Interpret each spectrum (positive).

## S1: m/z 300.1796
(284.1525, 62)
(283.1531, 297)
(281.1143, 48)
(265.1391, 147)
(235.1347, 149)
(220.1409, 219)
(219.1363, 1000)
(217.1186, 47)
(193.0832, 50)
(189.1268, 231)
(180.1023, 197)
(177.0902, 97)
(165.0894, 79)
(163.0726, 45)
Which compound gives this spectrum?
Likely formula C15H22O5 ([M+NH4]+, ion C15H26NO5+). Retention 190 s.
Peak assignments: m/z 165.0894 C10H13O2+; m/z 180.1023 C10H14NO2+; m/z 189.1268 C13H17O+; m/z 219.1363 C14H19O2+ loss of CH7NO3; m/z 283.1531 C15H23O5+ loss of NH3

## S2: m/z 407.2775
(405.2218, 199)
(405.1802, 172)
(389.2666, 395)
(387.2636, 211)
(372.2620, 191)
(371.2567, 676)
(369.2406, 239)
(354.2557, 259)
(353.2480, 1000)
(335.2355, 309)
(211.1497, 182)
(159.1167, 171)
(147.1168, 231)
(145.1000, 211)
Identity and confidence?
Precursor ion composition C24H39O5+; no structure assigned. Retention 218 s.
Peak assignments: m/z 145.1000 C11H13+; m/z 147.1168 C11H15+; m/z 159.1167 C12H15+; m/z 335.2355 C24H31O+ loss of H8O4; m/z 353.2480 C24H33O2+ loss of 3 H2O; m/z 354.2557 C24H34O2+•; m/z 371.2567 C24H35O3+ loss of 2 H2O; m/z 389.2666 C24H37O4+ loss of H2O

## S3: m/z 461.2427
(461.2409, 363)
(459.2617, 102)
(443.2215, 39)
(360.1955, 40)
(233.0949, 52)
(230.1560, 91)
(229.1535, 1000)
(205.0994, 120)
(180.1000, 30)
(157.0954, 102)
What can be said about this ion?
Likely formula C20H36N4O6S ([M+H]+, ion C20H37N4O6S+). Class: Carboxylic acids and derivatives. Retention 178 s.
Peak assignments: m/z 229.1535 C11H21N2O3+; m/z 461.2409 C20H37N4O6S+ (precursor)
Possible structures for C20H36N4O6S [M+H]+ (probability): 0.13 CCC(C)C(NC(=O)C1CCCN1C(=O)C(CCSC)NC(=O)C(N)C(C)O)C(=O)O (in silico); 0.06 CSCCC(NC(=O)C(N)C(C)O)C(=O)N1CCCC1C(=O)NC(CC(C)C)C(=O)O (in silico); 0.81 not listed

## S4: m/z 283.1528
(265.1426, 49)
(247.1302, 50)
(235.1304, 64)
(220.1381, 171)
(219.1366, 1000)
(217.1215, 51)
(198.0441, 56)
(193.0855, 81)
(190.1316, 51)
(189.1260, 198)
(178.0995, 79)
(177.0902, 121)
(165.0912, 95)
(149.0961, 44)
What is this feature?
Composition C15H23O5+; not identified further. Possibly an in-source product of S1. Retention 191 s.
Peak assignments: m/z 149.0961 C10H13O+; m/z 165.0912 C10H13O2+; m/z 177.0902 C11H13O2+; m/z 189.1260 C13H17O+ loss of C2H6O4; m/z 193.0855 C11H13O3+ loss of C4H10O2; m/z 217.1215 C14H17O2+ loss of CH6O3; m/z 219.1366 C14H19O2+ loss of CH2O2 + H2O; m/z 235.1304 C14H19O3+ loss of CH4O2; m/z 265.1426 C15H21O4+ loss of H2O

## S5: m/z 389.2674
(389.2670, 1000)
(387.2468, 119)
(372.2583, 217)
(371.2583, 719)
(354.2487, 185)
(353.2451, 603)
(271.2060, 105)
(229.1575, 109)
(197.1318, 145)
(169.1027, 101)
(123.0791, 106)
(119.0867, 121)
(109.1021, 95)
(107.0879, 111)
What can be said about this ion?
Composition C24H37O4+; not identified further. Retention 223 s.
Peak assignments: m/z 123.0791 C8H11O+; m/z 197.1318 C15H17+; m/z 229.1575 C16H21O+; m/z 271.2060 C19H27O+; m/z 353.2451 C24H33O2+ loss of 2 H2O; m/z 371.2583 C24H35O3+ loss of H2O; m/z 389.2670 C24H37O4+ (precursor)
Possible structures for C24H36O4 [M+H]+ (probability): 0.24 3,12-Diketocholanic acid, CC(CCC(=O)O)C1CCC2C3CCC4CC(=O)CCC4(C)C3CC(=O)C12C; 0.04 3,11-Dioxo-5beta-cholan-24-oic Acid, CC(CCC(=O)O)C1CCC2C3CCC4CC(=O)CCC4(C)C3C(=O)CC12C; 0.04 7,12-Dioxo-5beta-cholan-24-oic acid, CC(CCC(=O)O)C1CCC2C3C(=O)CC4CCCCC4(C)C3CC(=O)C12C; 0.68 not listed

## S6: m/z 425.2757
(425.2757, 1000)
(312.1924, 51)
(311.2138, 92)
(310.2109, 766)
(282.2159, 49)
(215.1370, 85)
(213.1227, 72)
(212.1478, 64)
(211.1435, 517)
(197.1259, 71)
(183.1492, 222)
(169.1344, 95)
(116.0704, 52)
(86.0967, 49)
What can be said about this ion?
Likely formula C21H36N4O5 ([M+H]+, ion C21H37N4O5+). Retention 170 s.
Peak assignments: m/z 86.0967 C5H12N+; m/z 116.0704 C5H10NO2+; m/z 183.1492 C10H19N2O+; m/z 211.1435 C11H19N2O2+; m/z 213.1227 C10H17N2O3+; m/z 215.1370 C10H19N2O3+; m/z 282.2159 C15H28N3O2+; m/z 310.2109 C16H28N3O3+; m/z 425.2757 C21H37N4O5+ (precursor)
Possible structures for C21H36N4O5 [M+H]+ (probability): 0.07 CC(C)CC(N)C(=O)N1CCCC1C(=O)NC(C(=O)N1CCCC1C(=O)O)C(C)C (in silico); 0.05 CCC(C)C(N)C(=O)N1CCCC1C(=O)NC(C(=O)N1CCCC1C(=O)O)C(C)C (in silico); 0.88 not listed

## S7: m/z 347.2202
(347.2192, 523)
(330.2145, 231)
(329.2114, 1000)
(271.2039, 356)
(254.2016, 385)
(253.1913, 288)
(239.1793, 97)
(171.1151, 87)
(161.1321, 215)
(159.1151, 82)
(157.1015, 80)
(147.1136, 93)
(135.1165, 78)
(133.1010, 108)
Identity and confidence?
Composition C21H31O4+; not identified further. Retention 214 s.
Peak assignments: m/z 133.1010 C10H13+; m/z 135.1165 C10H15+; m/z 157.1015 C12H13+; m/z 161.1321 C12H17+; m/z 171.1151 C13H15+; m/z 239.1793 C18H23+; m/z 254.2016 C19H26+•; m/z 271.2039 C19H27O+ loss of C2H4O3; m/z 329.2114 C21H29O3+ loss of H2O; m/z 347.2192 C21H31O4+ (precursor)

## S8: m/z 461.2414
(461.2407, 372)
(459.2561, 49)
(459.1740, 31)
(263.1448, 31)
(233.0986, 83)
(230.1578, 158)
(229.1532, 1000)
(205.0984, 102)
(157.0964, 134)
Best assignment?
Likely formula C20H36N4O6S ([M+H]+, ion C20H37N4O6S+). Retention 177 s.
Peak assignments: m/z 157.0964 C7H13N2O2+; m/z 205.0984 C8H17N2O2S+; m/z 229.1532 C11H21N2O3+; m/z 233.0986 C14H17OS+; m/z 461.2407 C20H37N4O6S+ (precursor)
Possible structures for C20H36N4O6S [M+H]+ (probability): 0.13 CCC(C)C(NC(=O)C1CCCN1C(=O)C(CCSC)NC(=O)C(N)C(C)O)C(=O)O (in silico); 0.06 CSCCC(NC(=O)C(N)C(C)O)C(=O)N1CCCC1C(=O)NC(CC(C)C)C(=O)O (in silico); 0.81 not listed

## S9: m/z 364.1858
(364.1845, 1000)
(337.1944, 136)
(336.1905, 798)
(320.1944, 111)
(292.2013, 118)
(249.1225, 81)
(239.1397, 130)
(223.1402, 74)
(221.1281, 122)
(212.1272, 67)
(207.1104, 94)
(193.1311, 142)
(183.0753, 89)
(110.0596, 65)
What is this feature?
Composition C18H26N3O5+; not identified further. Retention 205 s.
Peak assignments: m/z 110.0596 C6H8NO+; m/z 183.0753 C8H11N2O3+; m/z 212.1272 C11H18NO3+; m/z 221.1281 C12H17N2O2+; m/z 239.1397 C12H19N2O3+; m/z 249.1225 C13H17N2O3+; m/z 292.2013 C16H26N3O2+ loss of C2O3; m/z 320.1944 C17H26N3O3+ loss of CO2; m/z 336.1905 C17H26N3O4+ loss of CO; m/z 364.1845 C18H26N3O5+ (precursor)

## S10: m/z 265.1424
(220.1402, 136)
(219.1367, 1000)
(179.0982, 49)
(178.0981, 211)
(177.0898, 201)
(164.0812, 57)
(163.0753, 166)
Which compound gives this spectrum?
Composition C15H21O4+; not identified further. Retention 188 s.
Peak assignments: m/z 163.0753 C10H11O2+; m/z 177.0898 C11H13O2+ loss of C4H8O2; m/z 178.0981 C11H14O2+•; m/z 219.1367 C14H19O2+ loss of CH2O2

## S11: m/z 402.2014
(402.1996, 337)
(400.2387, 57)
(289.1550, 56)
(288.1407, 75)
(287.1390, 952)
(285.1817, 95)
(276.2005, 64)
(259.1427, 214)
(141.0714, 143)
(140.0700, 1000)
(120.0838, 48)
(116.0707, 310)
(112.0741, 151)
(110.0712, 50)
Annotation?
Likely formula C21H27N3O5 ([M+H]+, ion C21H28N3O5+). Retention 194 s.
Peak assignments: m/z 110.0712 C5H8N3+; m/z 116.0707 C5H10NO2+; m/z 140.0700 C7H10NO2+; m/z 259.1427 C15H19N2O2+; m/z 287.1390 C16H19N2O3+; m/z 289.1550 C16H21N2O3+; m/z 402.1996 C21H28N3O5+ (precursor)
Possible structures for C21H27N3O5 [M+H]+ (probability): 0.23 CC(=O)N1CCCC1C(=O)NC(Cc1ccccc1)C(=O)N1CCCC1C(=O)O (in silico); 0.77 not listed

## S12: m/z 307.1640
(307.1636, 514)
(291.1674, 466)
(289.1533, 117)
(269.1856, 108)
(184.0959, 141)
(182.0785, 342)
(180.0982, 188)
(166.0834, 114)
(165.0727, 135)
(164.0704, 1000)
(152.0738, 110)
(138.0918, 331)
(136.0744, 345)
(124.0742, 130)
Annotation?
Composition C16H23N2O4+; not identified further. Retention 178 s.
Peak assignments: m/z 124.0742 C7H10NO+; m/z 136.0744 C8H10NO+; m/z 138.0918 C8H12NO+; m/z 164.0704 C9H10NO2+; m/z 184.0959 C9H14NO3+; m/z 289.1533 C16H21N2O3+ loss of H2O; m/z 307.1636 C16H23N2O4+ (precursor)

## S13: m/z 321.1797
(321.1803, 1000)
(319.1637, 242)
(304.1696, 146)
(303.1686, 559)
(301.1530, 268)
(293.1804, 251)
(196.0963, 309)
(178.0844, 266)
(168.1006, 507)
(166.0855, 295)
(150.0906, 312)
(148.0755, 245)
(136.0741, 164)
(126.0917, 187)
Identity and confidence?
Likely formula C17H24N2O4 ([M+H]+, ion C17H25N2O4+). Retention 221 s.
Peak assignments: m/z 126.0917 C7H12NO+; m/z 148.0755 C9H10NO+; m/z 150.0906 C9H12NO+; m/z 166.0855 C9H12NO2+; m/z 168.1006 C9H14NO2+; m/z 178.0844 C10H12NO2+; m/z 196.0963 C10H14NO3+; m/z 303.1686 C17H23N2O3+ loss of H2O; m/z 321.1803 C17H25N2O4+ (precursor)

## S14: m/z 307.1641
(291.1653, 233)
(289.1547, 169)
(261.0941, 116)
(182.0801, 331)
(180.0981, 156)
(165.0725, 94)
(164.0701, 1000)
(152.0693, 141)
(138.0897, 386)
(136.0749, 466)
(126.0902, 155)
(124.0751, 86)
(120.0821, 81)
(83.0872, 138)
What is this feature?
Composition C16H23N2O4+; not identified further. Retention 177 s.
Peak assignments: m/z 124.0751 C7H10NO+; m/z 126.0902 C7H12NO+; m/z 136.0749 C8H10NO+; m/z 138.0897 C8H12NO+; m/z 152.0693 C8H10NO2+; m/z 164.0701 C9H10NO2+; m/z 182.0801 C9H12NO3+; m/z 289.1547 C16H21N2O3+ loss of H2O

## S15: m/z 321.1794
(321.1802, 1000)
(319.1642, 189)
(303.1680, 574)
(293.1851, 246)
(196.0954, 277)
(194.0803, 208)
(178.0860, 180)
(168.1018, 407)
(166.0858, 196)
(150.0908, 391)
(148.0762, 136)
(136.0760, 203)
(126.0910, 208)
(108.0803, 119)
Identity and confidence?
Likely formula C17H24N2O4 ([M+H]+, ion C17H25N2O4+). Retention 222 s.
Peak assignments: m/z 108.0803 C7H10N+; m/z 126.0910 C7H12NO+; m/z 136.0760 C8H10NO+; m/z 148.0762 C9H10NO+; m/z 150.0908 C9H12NO+; m/z 166.0858 C9H12NO2+; m/z 168.1018 C9H14NO2+; m/z 178.0860 C10H12NO2+; m/z 194.0803 C10H12NO3+; m/z 196.0954 C10H14NO3+; m/z 293.1851 C16H25N2O3+ loss of CO; m/z 303.1680 C17H23N2O3+ loss of H2O; m/z 321.1802 C17H25N2O4+ (precursor)

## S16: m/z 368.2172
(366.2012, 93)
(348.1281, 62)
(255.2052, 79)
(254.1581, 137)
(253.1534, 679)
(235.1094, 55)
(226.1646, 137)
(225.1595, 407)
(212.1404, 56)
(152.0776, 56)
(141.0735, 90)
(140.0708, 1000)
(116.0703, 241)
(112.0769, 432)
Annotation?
Likely formula C18H29N3O5 ([M+H]+, ion C18H30N3O5+). Retention 170 s.
Peak assignments: m/z 116.0703 C5H10NO2+; m/z 140.0708 C7H10NO2+; m/z 225.1595 C12H21N2O2+; m/z 253.1534 C13H21N2O3+; m/z 255.2052 C14H27N2O2+
Possible structures for C18H29N3O5 [M+H]+ (probability): 0.09 CCC(C)C(NC(=O)C1CCCN1C(C)=O)C(=O)N1CCCC1C(=O)O (in silico); 0.08 CC(=O)N1CCCC1C(=O)NC(CC(C)C)C(=O)N1CCCC1C(=O)O (in silico); 0.83 not listed

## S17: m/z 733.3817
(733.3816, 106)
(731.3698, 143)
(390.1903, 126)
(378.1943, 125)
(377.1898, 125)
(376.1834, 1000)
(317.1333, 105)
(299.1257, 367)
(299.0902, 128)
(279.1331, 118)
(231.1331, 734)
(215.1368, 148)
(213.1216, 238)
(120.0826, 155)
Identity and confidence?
No annotation. Retention 167 s.

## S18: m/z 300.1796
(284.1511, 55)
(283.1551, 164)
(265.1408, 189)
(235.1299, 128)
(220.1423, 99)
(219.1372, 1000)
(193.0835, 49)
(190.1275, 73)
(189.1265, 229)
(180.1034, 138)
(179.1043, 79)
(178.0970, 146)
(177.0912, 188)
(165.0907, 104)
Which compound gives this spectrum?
Likely formula C15H22O5 ([M+NH4]+, ion C15H26NO5+). Retention 191 s.
Peak assignments: m/z 165.0907 C10H13O2+; m/z 178.0970 C11H14O2+•; m/z 189.1265 C13H17O+; m/z 219.1372 C14H19O2+ loss of CH7NO3; m/z 265.1408 C15H21O4+ loss of H2O + NH3; m/z 283.1551 C15H23O5+ loss of NH3

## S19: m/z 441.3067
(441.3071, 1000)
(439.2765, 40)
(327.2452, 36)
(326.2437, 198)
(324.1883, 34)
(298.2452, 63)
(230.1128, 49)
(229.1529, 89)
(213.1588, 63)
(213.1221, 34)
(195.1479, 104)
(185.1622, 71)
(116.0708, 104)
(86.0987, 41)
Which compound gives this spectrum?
Likely formula C22H40N4O5 ([M+H]+, ion C22H41N4O5+). Retention 162 s.
Peak assignments: m/z 116.0708 C5H10NO2+; m/z 195.1479 C11H19N2O+; m/z 213.1221 C10H17N2O3+; m/z 213.1588 C11H21N2O2+; m/z 229.1529 C11H21N2O3+; m/z 230.1128 C9H16N3O4+; m/z 326.2437 C17H32N3O3+; m/z 441.3071 C22H41N4O5+ (precursor)

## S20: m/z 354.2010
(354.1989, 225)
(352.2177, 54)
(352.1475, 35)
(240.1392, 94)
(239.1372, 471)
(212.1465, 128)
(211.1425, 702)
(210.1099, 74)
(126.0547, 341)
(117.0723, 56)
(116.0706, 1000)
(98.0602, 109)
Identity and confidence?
Likely formula C17H27N3O5 ([M+H]+, ion C17H28N3O5+). Retention 167 s.
Peak assignments: m/z 98.0602 C5H8NO+; m/z 116.0706 C5H10NO2+; m/z 126.0547 C6H8NO2+; m/z 211.1425 C11H19N2O2+; m/z 239.1372 C12H19N2O3+; m/z 354.1989 C17H28N3O5+ (precursor)
Possible structures for C17H27N3O5 [M+H]+ (probability): 0.12 CCC(C)C(NC(=O)C1CCCN1C=O)C(=O)N1CCCC1C(=O)O (in silico); 0.06 CC(C)CC(NC(=O)C1CCCN1C=O)C(=O)N1CCCC1C(=O)O (in silico); 0.82 not listed

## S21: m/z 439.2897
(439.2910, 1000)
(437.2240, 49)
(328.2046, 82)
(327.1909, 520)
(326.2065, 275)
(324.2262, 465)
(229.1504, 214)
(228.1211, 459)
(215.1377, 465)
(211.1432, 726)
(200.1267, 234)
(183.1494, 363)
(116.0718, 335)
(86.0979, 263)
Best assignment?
Likely formula C22H38N4O5 ([M+H]+, ion C22H39N4O5+). Retention 195 s.
Peak assignments: m/z 183.1494 C10H19N2O+; m/z 200.1267 C10H18NO3+; m/z 211.1432 C11H19N2O2+; m/z 215.1377 C10H19N2O3+; m/z 324.2262 C17H30N3O3+; m/z 326.2065 C16H28N3O4+; m/z 327.1909 C16H27N2O5+; m/z 439.2910 C22H39N4O5+ (precursor)
Possible structures for C22H38N4O5 [M+H]+ (probability): 0.05 CCC(C)C(N)C(=O)N1CCCC1C(=O)NC(CC(C)C)C(=O)N1CCCC1C(=O)O (in silico); 0.04 CC(C)CC(N)C(=O)N1CCCC1C(=O)NC(CC(C)C)C(=O)N1CCCC1C(=O)O (in silico); 0.03 CCC(C)C(NC(=O)C1CCCN1C(=O)C(N)CC(C)C)C(=O)N1CCCC1C(=O)O (in silico); 0.88 not listed

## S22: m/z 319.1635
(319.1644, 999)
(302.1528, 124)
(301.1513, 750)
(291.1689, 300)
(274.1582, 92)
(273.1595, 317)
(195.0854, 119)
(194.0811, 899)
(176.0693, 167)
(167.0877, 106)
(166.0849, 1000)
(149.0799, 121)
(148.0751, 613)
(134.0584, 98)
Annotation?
Likely formula C17H22N2O4 ([M+H]+, ion C17H23N2O4+). Retention 210 s.
Peak assignments: m/z 134.0584 C8H8NO+; m/z 148.0751 C9H10NO+; m/z 166.0849 C9H12NO2+; m/z 176.0693 C10H10NO2+; m/z 194.0811 C10H12NO3+; m/z 273.1595 C16H21N2O2+ loss of CH2O2; m/z 291.1689 C16H23N2O3+ loss of CO; m/z 319.1644 C17H23N2O4+ (precursor)

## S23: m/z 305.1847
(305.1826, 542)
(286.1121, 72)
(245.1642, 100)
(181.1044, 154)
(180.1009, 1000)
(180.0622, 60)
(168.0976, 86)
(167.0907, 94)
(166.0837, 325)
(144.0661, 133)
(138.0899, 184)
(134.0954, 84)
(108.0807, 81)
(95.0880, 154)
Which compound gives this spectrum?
Composition C17H25N2O3+; not identified further. Retention 203 s.
Peak assignments: m/z 108.0807 C7H10N+; m/z 134.0954 C9H12N+; m/z 138.0899 C8H12NO+; m/z 144.0661 C6H10NO3+; m/z 180.1009 C10H14NO2+; m/z 245.1642 C15H21N2O+ loss of C2H4O2; m/z 305.1826 C17H25N2O3+ (precursor)

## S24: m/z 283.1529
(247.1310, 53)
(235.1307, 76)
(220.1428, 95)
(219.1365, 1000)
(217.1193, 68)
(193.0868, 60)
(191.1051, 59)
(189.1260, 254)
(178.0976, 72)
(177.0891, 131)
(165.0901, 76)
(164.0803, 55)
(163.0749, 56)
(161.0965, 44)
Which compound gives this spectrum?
Likely formula C15H22O5 ([M+H]+, ion C15H23O5+). Retention 190 s.
Peak assignments: m/z 161.0965 C11H13O+; m/z 163.0749 C10H11O2+; m/z 165.0901 C10H13O2+; m/z 177.0891 C11H13O2+; m/z 189.1260 C13H17O+ loss of C2H6O4; m/z 191.1051 C12H15O2+ loss of C3H8O3; m/z 219.1365 C14H19O2+ loss of CH2O2 + H2O; m/z 235.1307 C14H19O3+ loss of CH4O2; m/z 247.1310 C15H19O3+ loss of 2 H2O

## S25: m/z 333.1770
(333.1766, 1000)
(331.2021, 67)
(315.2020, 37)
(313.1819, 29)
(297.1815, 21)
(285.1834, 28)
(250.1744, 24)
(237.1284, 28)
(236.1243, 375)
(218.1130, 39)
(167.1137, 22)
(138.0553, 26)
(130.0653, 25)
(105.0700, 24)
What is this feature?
Composition C16H26N2NaO4+; not identified further. Retention 208 s.
Peak assignments: m/z 105.0700 C8H9+; m/z 130.0653 C9H8N+; m/z 138.0553 C7H8NO2+; m/z 167.1137 C7H16N2NaO+; m/z 218.1130 C11H17NNaO2+; m/z 236.1243 C11H19NNaO3+ loss of C5H7NO; m/z 297.1815 C15H25N2O4+ loss of CHNa; m/z 333.1766 C16H26N2NaO4+ (precursor)

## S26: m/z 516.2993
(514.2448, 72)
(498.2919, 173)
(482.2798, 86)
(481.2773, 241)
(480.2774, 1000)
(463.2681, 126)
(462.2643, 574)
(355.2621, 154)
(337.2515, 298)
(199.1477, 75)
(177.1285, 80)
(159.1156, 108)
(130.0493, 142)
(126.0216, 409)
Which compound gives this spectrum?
Tentative: taurohyocholic acid (C26H45NO7S, [M+H]+), CC(CCC(=O)NCCS(=O)(=O)O)C1CCC2C3C(O)C(O)C4CC(O)CCC4(C)C3CCC12C, or a close isomer. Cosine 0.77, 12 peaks. Retention 228 s.
Peak assignments: m/z 126.0216 C2H8NO3S+; m/z 337.2515 C24H33O+; m/z 355.2621 C24H35O2+; m/z 462.2643 C26H40NO4S+ loss of 3 H2O; m/z 480.2774 C26H42NO5S+ loss of 2 H2O

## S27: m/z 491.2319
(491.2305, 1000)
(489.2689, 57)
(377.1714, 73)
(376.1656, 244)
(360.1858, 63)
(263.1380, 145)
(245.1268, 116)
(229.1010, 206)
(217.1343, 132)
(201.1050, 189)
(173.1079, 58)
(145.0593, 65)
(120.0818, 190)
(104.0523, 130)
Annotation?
Likely formula C24H34N4O5S ([M+H]+, ion C24H35N4O5S+). Retention 195 s.
Peak assignments: m/z 104.0523 C4H10NS+; m/z 145.0593 C5H9N2O3+; m/z 173.1079 C11H13N2+; m/z 201.1050 C9H17N2OS+; m/z 217.1343 C13H17N2O+; m/z 245.1268 C14H17N2O2+; m/z 263.1380 C14H19N2O3+; m/z 360.1858 C20H28N2O2S+•; m/z 491.2305 C24H35N4O5S+ (precursor)
Possible structures for C24H34N4O5S [M+H]+ (probability): 0.22 CSCCC(N)C(=O)N1CCCC1C(=O)NC(Cc1ccccc1)C(=O)N1CCCC1C(=O)O (in silico); 0.78 not listed

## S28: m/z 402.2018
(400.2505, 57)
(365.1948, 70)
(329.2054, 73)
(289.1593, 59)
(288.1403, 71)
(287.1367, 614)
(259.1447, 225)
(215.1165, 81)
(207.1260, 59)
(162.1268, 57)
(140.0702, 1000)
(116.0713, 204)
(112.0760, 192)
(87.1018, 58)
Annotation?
Likely formula C21H27N3O5 ([M+H]+, ion C21H28N3O5+). Retention 196 s.
Peak assignments: m/z 112.0760 C6H10NO+; m/z 116.0713 C5H10NO2+; m/z 140.0702 C7H10NO2+; m/z 162.1268 C11H16N+; m/z 215.1165 C13H15N2O+; m/z 259.1447 C15H19N2O2+; m/z 287.1367 C16H19N2O3+
Possible structures for C21H27N3O5 [M+H]+ (probability): 0.23 CC(=O)N1CCCC1C(=O)NC(Cc1ccccc1)C(=O)N1CCCC1C(=O)O (in silico); 0.77 not listed

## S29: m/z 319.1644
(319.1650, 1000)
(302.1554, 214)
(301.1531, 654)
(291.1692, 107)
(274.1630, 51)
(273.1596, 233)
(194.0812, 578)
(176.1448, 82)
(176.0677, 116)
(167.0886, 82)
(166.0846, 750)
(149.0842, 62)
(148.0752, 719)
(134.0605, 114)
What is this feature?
Likely formula C17H22N2O4 ([M+H]+, ion C17H23N2O4+). Retention 218 s.
Peak assignments: m/z 134.0605 C8H8NO+; m/z 148.0752 C9H10NO+; m/z 166.0846 C9H12NO2+; m/z 194.0812 C10H12NO3+; m/z 273.1596 C16H21N2O2+ loss of CH2O2; m/z 291.1692 C16H23N2O3+ loss of CO; m/z 301.1531 C17H21N2O3+ loss of H2O; m/z 319.1650 C17H23N2O4+ (precursor)

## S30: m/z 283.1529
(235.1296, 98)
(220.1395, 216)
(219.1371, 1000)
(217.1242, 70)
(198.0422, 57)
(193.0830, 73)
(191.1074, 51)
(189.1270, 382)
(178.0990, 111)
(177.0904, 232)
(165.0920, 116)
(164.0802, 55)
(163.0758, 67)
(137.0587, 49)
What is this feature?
Likely formula C15H22O5 ([M+H]+, ion C15H23O5+). Retention 189 s.
Peak assignments: m/z 137.0587 C8H9O2+; m/z 163.0758 C10H11O2+; m/z 177.0904 C11H13O2+; m/z 178.0990 C11H14O2+•; m/z 189.1270 C13H17O+ loss of C2H6O4; m/z 191.1074 C12H15O2+ loss of C3H8O3; m/z 219.1371 C14H19O2+ loss of CH2O2 + H2O

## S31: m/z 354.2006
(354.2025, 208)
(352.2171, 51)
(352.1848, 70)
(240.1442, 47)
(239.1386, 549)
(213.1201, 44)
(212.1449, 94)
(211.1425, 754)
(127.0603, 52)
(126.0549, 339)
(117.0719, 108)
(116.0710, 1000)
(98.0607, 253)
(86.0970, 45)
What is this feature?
Likely formula C17H27N3O5 ([M+H]+, ion C17H28N3O5+). Class: Carboxylic acids and derivatives. Retention 166 s.
Peak assignments: m/z 86.0970 C5H12N+; m/z 98.0607 C5H8NO+; m/z 116.0710 C5H10NO2+; m/z 126.0549 C6H8NO2+; m/z 211.1425 C11H19N2O2+; m/z 239.1386 C12H19N2O3+; m/z 354.2025 C17H28N3O5+ (precursor)
Possible structures for C17H27N3O5 [M+H]+ (probability): 0.12 CCC(C)C(NC(=O)C1CCCN1C=O)C(=O)N1CCCC1C(=O)O (in silico); 0.06 CC(C)CC(NC(=O)C1CCCN1C=O)C(=O)N1CCCC1C(=O)O (in silico); 0.82 not listed

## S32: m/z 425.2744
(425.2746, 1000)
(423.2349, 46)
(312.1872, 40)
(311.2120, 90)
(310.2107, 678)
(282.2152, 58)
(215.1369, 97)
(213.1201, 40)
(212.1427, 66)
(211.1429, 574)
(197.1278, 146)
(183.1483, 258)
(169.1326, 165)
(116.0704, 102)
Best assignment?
Likely formula C21H36N4O5 ([M+H]+, ion C21H37N4O5+). Retention 169 s.
Peak assignments: m/z 116.0704 C5H10NO2+; m/z 169.1326 C9H17N2O+; m/z 183.1483 C10H19N2O+; m/z 197.1278 C10H17N2O2+; m/z 211.1429 C11H19N2O2+; m/z 212.1427 C15H18N+; m/z 213.1201 C5H17N4O5+; m/z 215.1369 C10H19N2O3+; m/z 282.2152 C15H28N3O2+; m/z 310.2107 C16H28N3O3+; m/z 425.2746 C21H37N4O5+ (precursor)
Possible structures for C21H36N4O5 [M+H]+ (probability): 0.07 CC(C)CC(N)C(=O)N1CCCC1C(=O)NC(C(=O)N1CCCC1C(=O)O)C(C)C (in silico); 0.05 CCC(C)C(N)C(=O)N1CCCC1C(=O)NC(C(=O)N1CCCC1C(=O)O)C(C)C (in silico); 0.88 not listed

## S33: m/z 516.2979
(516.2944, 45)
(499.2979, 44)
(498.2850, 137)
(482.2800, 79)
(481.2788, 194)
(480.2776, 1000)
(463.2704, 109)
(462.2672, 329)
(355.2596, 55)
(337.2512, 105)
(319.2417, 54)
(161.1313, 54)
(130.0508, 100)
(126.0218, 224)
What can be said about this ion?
Tentative: taurohyocholic acid (C26H45NO7S, [M+H]+), CC(CCC(=O)NCCS(=O)(=O)O)C1CCC2C3C(O)C(O)C4CC(O)CCC4(C)C3CCC12C, or a close isomer. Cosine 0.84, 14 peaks. Retention 229 s.
Peak assignments: m/z 126.0218 C2H8NO3S+; m/z 319.2417 C24H31+; m/z 337.2512 C24H33O+; m/z 355.2596 C24H35O2+; m/z 462.2672 C26H40NO4S+ loss of 3 H2O; m/z 480.2776 C26H42NO5S+ loss of 2 H2O; m/z 498.2850 C26H44NO6S+ loss of H2O; m/z 516.2944 C26H46NO7S+ (precursor)

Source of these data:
Organism: Mus musculus
Instrument: maXis
Preparation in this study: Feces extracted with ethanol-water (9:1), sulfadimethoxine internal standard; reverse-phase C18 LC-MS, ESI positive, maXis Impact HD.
Strain: FVB
Antibiotics: none
Method: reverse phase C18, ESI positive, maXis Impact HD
Health: FVB, NASH driven HCC, no IgA
Genotype: Iga knockout
Extract: ethanol-water (9:1)
Treatment: high-fat diet
Material: feces
Time: 5 months
Title: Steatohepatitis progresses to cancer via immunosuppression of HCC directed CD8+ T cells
